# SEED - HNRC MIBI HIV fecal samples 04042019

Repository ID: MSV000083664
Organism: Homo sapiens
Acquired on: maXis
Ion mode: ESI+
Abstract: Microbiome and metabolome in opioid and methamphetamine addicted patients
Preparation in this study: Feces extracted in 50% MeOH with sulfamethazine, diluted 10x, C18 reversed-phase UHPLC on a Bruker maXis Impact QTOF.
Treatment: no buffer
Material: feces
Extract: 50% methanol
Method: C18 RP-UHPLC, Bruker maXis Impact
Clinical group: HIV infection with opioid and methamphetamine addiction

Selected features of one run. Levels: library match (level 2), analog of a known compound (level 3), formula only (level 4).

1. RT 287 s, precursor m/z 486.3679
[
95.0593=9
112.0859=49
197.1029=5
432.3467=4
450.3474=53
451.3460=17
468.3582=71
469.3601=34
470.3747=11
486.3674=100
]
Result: C29H48N3O3+; most likely C29H47N3O3 as [M+H]+. No structure assigned. Likely class: Steroids and steroid derivatives.
Annotated peaks: 486.3674: C29H48N3O3+ (precursor); 468.3582: C29H46N3O2+ (loss of H2O); 450.3474: C29H44N3O+ (loss of 2 H2O); 432.3467: C27H46NO3+ (loss of C2H2N2); 112.0859: C5H10N3+; 95.0593: C5H7N2+
Chance of each structure for C29H47N3O3 [M+H]+: CC(CCC(=O)NCCc1cnc[nH]1)C1CCC2C3CC(O)C4CC(O)CCC4(C)C3CCC12C (in silico) 10%; none of these 90%

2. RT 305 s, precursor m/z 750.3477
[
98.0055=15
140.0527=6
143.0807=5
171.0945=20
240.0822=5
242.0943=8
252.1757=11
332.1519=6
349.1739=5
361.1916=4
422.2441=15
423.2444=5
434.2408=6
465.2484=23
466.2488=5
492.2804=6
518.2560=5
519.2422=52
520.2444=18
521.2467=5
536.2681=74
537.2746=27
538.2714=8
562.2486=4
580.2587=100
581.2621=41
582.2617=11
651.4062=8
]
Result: C38H52N7O5S2+; most likely C38H51N7O5S2 as [M+H]+. No structure assigned.
Annotated peaks: 349.1739: C18H25N2O5+; 242.0943: C10H16N3O2S+; 240.0822: C7H18N3O2S2+; 171.0945: C8H15N2S+; 143.0807: C6H11N2O2+; 140.0527: C7H10NS+; 98.0055: C4H4NS+
Chance of each structure for C38H51N7O5S2 [M+H]+: CC(C)c1nc(CN(C)C(=O)NC(CCNCCO)C(=O)NC(CCC(Cc2ccccc2)NC(=O)OCc2cncs2)Cc2ccccc2)cs1 47%; none of these 53%

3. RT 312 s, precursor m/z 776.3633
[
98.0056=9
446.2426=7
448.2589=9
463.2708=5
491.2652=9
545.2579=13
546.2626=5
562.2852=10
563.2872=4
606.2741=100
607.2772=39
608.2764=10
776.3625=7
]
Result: [M+H]+ of C40H53N7O5S2: Cobicistat, CC(C)c1nc(CN(C)C(=O)NC(CCN2CCOCC2)C(=O)NC(CCC(Cc2ccccc2)NC(=O)OCc2cncs2)Cc2ccccc2)cs1. Likely class: Carboxylic acids and derivatives.
Annotated peaks: 776.3625: C40H54N7O5S2+ (precursor); 98.0056: C4H4NS+
Chance of each structure for C40H53N7O5S2 [M+H]+: Cobicistat, CC(C)c1nc(CN(C)C(=O)NC(CCN2CCOCC2)C(=O)NC(CCC(Cc2ccccc2)NC(=O)OCc2cncs2)Cc2ccccc2)cs1 93%; none of these 7%

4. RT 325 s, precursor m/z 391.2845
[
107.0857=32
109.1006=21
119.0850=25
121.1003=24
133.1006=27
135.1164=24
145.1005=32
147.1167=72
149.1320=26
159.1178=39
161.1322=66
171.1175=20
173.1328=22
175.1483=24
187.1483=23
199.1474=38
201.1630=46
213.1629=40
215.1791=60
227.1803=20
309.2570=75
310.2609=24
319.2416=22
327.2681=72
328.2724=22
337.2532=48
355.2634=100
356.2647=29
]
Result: 12-Ketolithocholic acid, C24H38O4, [M+H]+, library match (level 2). SMILES CC(CCC(=O)O)C1CCC2C3CCC4CC(O)CCC4(C)C3CC(=O)C12C.
Annotated peaks: 355.2634: C24H35O2+ (loss of 2 H2O); 327.2681: C23H35O+ (loss of CH2O2 + H2O); 319.2416: C24H31+ (loss of H8O4); 309.2570: C23H33+ (loss of CH6O4); 215.1791: C16H23+; 213.1629: C16H21+; 201.1630: C15H21+; 199.1474: C15H19+; 187.1483: C14H19+; 175.1483: C13H19+; 173.1328: C13H17+; 161.1322: C12H17+; 149.1320: C11H17+; 147.1167: C11H15+; 145.1005: C11H13+; 135.1164: C10H15+; 133.1006: C10H13+; 121.1003: C9H13+; 119.0850: C9H11+; 109.1006: C8H13+; 107.0857: C8H11+

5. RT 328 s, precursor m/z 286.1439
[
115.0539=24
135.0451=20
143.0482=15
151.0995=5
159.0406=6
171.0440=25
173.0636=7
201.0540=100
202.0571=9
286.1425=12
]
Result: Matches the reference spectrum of Piperine. Formula C17H19NO3, ion [M+H]+, structure O=C(C=CC=Cc1ccc2c(c1)OCO2)N1CCCCC1.
Annotated peaks: 286.1425: C17H20NO3+ (precursor); 201.0540: C12H9O3+ (loss of C5H11N); 171.0440: C11H7O2+; 143.0482: C10H7O+; 115.0539: C9H7+

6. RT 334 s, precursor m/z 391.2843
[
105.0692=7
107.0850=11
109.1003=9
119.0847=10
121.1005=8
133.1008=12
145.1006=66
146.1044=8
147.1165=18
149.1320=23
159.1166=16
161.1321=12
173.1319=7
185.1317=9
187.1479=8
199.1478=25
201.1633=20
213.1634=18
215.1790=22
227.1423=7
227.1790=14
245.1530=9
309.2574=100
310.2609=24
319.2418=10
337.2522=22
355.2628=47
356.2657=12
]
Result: C24H38O4, seen as [M+H]+. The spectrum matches 12-Ketolithocholic acid, C1CC2(C)C(CCC3C2CC(=O)C2(C)C(C(C)CCC(=O)O)CCC32)CC1O (MSI level 2).
Annotated peaks: 355.2628: C24H35O2+ (loss of 2 H2O); 337.2522: C24H33O+ (loss of 3 H2O); 319.2418: C24H31+ (loss of H8O4); 309.2574: C23H33+ (loss of CH6O4); 245.1530: C16H21O2+; 227.1790: C17H23+; 215.1790: C16H23+; 213.1634: C16H21+; 201.1633: C15H21+; 199.1478: C15H19+; 187.1479: C14H19+; 185.1317: C14H17+; 173.1319: C13H17+; 161.1321: C12H17+; 159.1166: C12H15+; 149.1320: C11H17+; 147.1165: C11H15+; 145.1006: C11H13+; 133.1008: C10H13+; 121.1005: C9H13+; 119.0847: C9H11+; 109.1003: C8H13+; 107.0850: C8H11+; 105.0692: C8H9+

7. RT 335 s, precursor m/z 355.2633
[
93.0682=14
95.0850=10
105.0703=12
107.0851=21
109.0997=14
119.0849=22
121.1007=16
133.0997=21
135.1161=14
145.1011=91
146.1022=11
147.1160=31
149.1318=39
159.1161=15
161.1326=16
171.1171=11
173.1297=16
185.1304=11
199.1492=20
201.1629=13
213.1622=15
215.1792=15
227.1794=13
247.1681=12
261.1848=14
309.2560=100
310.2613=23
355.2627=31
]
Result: The ion is C24H35O2+. Possibly formed in the source.
Annotated peaks: 355.2627: C24H35O2+ (precursor); 309.2560: C23H33+ (loss of CH2O2); 261.1848: C17H25O2+ (loss of C7H10); 247.1681: C16H23O2+; 227.1794: C17H23+; 215.1792: C16H23+; 213.1622: C16H21+; 201.1629: C15H21+; 171.1171: C13H15+; 161.1326: C12H17+; 159.1161: C12H15+; 149.1318: C11H17+; 147.1160: C11H15+; 145.1011: C11H13+; 135.1161: C10H15+; 121.1007: C9H13+; 119.0849: C9H11+; 107.0851: C8H11+; 105.0703: C8H9+; 95.0850: C7H11+

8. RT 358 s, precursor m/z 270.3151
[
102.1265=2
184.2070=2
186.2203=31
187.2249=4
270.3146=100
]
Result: The ion is C18H40N+. Likely class: Organonitrogen compounds.
Annotated peaks: 270.3146: C18H40N+ (precursor); 186.2203: C12H28N+ (loss of C6H12); 102.1265: C6H16N+

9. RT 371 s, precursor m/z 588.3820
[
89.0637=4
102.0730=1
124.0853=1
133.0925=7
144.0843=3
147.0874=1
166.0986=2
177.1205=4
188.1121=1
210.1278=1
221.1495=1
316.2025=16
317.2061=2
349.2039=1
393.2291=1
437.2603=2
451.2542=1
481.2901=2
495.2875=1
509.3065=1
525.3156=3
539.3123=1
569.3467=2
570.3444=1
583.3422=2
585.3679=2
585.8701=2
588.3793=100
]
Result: Unassigned.

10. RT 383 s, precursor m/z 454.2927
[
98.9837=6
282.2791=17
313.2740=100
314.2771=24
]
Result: LPE 16:0, C21H44NO7P, [M+H]+; lysophosphatidylethanolamine by its class-specific fragments.
Annotated peaks: 313.2740: C19H37O3+; 282.2791: C18H36NO+; 98.9837: H4O4P+

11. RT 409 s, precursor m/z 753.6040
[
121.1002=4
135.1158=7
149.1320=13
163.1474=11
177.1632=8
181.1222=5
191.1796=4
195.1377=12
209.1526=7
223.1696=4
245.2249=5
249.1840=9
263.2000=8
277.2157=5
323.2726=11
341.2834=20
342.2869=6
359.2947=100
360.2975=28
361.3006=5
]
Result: The ion is C48H81O6+. Likely class: Steroids and steroid derivatives.
Annotated peaks: 359.2947: C24H39O2+; 341.2834: C24H37O+; 323.2726: C24H35+; 277.2157: C18H29O2+; 263.2000: C17H27O2+; 249.1840: C16H25O2+; 245.2249: C18H29+; 223.1696: C14H23O2+; 209.1526: C13H21O2+; 195.1377: C12H19O2+; 191.1796: C14H23+; 181.1222: C11H17O2+; 177.1632: C13H21+; 163.1474: C12H19+; 149.1320: C11H17+; 135.1158: C10H15+; 121.1002: C9H13+

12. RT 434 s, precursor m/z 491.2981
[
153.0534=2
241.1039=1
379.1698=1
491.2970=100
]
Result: The ion is C26H44NaO7+.
Annotated peaks: 491.2970: C26H44NaO7+ (precursor); 241.1039: C10H18NaO5+; 153.0534: C8H9O3+

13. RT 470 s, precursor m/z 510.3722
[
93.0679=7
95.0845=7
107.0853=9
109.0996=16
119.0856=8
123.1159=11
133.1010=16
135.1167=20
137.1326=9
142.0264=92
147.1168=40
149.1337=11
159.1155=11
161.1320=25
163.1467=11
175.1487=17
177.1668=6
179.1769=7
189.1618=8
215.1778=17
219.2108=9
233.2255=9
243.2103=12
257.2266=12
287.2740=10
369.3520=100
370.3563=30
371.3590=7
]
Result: C29H53NO4P+; most likely C29H52NO4P as [M+H]+. No structure assigned.
Annotated peaks: 257.2266: C19H29+; 243.2103: C18H27+; 233.2255: C17H29+; 219.2108: C16H27+; 163.1467: C12H19+; 161.1320: C12H17+; 159.1155: C12H15+; 147.1168: C11H15+; 142.0264: C2H9NO4P+; 137.1326: C10H17+; 135.1167: C10H15+; 133.1010: C10H13+; 123.1159: C9H15+; 119.0856: C9H11+; 107.0853: C8H11+; 95.0845: C7H11+
Chance of each structure for C29H52NO4P [M+H]+: CC(C)CCCC(C)C1CCC2C3CC=C4CC(OP(=O)(O)OCCN)CCC4(C)C3CCC12C 22%; CC(C)CCCC(C)C1CCC2C3CC=C4CC(NCCOP(=O)(O)O)CCC4(C)C3CCC12C (in silico) 4%; none of these 74%

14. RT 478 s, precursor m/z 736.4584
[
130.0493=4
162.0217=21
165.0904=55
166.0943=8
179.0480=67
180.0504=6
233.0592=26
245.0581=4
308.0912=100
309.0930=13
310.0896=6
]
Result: C39H66N3O8S+; most likely C39H65N3O8S as [M+H]+. No structure assigned.
Annotated peaks: 310.0896: C18H16NO2S+; 165.0904: C10H13O2+; 162.0217: C5H8NO3S+; 130.0493: C5H8NO3+

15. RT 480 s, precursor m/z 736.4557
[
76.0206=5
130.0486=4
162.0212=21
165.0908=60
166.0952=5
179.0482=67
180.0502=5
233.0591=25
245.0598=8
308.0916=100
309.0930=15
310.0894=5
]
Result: The ion is C39H66N3O8S+.
Annotated peaks: 310.0894: C18H16NO2S+; 245.0598: C17H9O2+; 165.0908: C10H13O2+; 162.0212: C5H8NO3S+; 130.0486: C5H8NO3+; 76.0206: C2H6NS+

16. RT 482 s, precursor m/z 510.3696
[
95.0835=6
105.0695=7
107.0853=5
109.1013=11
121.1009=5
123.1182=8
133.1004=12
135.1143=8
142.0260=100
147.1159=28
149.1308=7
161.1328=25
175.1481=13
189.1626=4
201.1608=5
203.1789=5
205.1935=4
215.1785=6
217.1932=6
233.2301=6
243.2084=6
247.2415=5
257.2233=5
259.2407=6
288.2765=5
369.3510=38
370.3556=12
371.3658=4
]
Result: Level 2: C29H52NO4P | [M+H]+ | OP(=O)(OCCN)OC1CCC2(C)C(=CCC3C2CCC2(C)C(C(C)CCCC(C)C)CCC32)C1.
Annotated peaks: 369.3510: C27H45+; 259.2407: C19H31+; 247.2415: C18H31+; 215.1785: C16H23+; 203.1789: C15H23+; 189.1626: C14H21+; 175.1481: C13H19+; 161.1328: C12H17+; 147.1159: C11H15+; 142.0260: C2H9NO4P+; 133.1004: C10H13+; 121.1009: C9H13+; 109.1013: C8H13+; 107.0853: C8H11+; 105.0695: C8H9+

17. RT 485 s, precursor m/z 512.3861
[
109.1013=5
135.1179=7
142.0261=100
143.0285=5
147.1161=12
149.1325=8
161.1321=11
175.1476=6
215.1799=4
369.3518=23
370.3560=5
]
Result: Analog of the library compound (CC(C)CCCC(C)C1CCC2C3CC=C4CC(OP(=O)(O)OCCN)CCC4(C)C3CCC12C); mass difference +2.0157, +H2. So [M+H]+ of C29H54NO4P. Suggests two more hydrogens (a reduced form). The link is tentative.
Annotated peaks: 369.3518: C27H45+; 175.1476: C13H19+; 161.1321: C12H17+; 149.1325: C11H17+; 147.1161: C11H15+; 142.0261: C2H9NO4P+; 109.1013: C8H13+

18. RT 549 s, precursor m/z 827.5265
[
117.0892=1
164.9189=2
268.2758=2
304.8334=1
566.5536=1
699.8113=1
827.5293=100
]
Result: Unknown.

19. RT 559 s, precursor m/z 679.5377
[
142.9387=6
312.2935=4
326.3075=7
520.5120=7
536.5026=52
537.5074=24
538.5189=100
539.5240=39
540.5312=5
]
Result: Lipid PE-Cer 34:0;O3 (C36H75N2O7P, [M+H]+); chains and positions are not fixed.
Annotated peaks: 538.5189: C34H68NO3+; 536.5026: C34H66NO3+

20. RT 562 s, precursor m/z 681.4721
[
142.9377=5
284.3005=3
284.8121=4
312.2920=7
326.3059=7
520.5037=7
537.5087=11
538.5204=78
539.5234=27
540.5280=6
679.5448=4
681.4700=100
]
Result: Unknown.

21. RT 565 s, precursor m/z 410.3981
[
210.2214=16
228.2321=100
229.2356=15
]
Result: The ion is C26H52NO2+. Likely class: Fatty Acyls.
Annotated peaks: 228.2321: C14H30NO+; 210.2214: C14H28N+

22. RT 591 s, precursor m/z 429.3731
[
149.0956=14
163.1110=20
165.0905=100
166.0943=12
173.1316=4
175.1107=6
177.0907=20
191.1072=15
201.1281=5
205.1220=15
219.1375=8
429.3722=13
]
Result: The ion is C29H49O2+.
Annotated peaks: 429.3722: C29H49O2+ (precursor); 219.1375: C14H19O2+; 205.1220: C13H17O2+; 177.0907: C11H13O2+; 175.1107: C12H15O+; 173.1316: C13H17+; 165.0905: C10H13O2+; 163.1110: C11H15O+; 149.0956: C10H13O+
Chance of each structure for C29H48O2 [M+H]+: Cc1c(C)c2c(c(C)c1O)CCC(C)(C=CCC(C)CCCC(C)CCCC(C)C)O2 26%; none of these 74%
